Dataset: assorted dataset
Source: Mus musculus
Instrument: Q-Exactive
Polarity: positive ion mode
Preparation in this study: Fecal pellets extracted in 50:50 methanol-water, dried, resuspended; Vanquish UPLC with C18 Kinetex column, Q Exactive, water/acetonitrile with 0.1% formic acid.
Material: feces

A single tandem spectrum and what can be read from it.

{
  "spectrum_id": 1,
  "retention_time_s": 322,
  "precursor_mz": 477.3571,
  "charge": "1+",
  "data": {"69.0702": [34, "C5H9+"], "81.0701": [79, "C6H9+"], "83.0857": [23, "C6H11+"], "95.0856": [71, "C7H11+"], "97.1013": [21, "C7H13+"], "107.0858": [22, "C8H11+"], "109.1015": [58, "C8H13+"], "123.1172": [44, "C9H15+"], "139.0759": [41, "C8H11O2+"], "149.1328": [21, "C11H17+"], "151.0756": [27, "C9H11O2+"], "165.0913": [79, "C10H13O2+"], "177.0914": [100, "C11H13O2+"], "459.3470": [30, "C29H47O4+ (loss of H2O)"]}
}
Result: Composition C29H49O5+; not identified further.
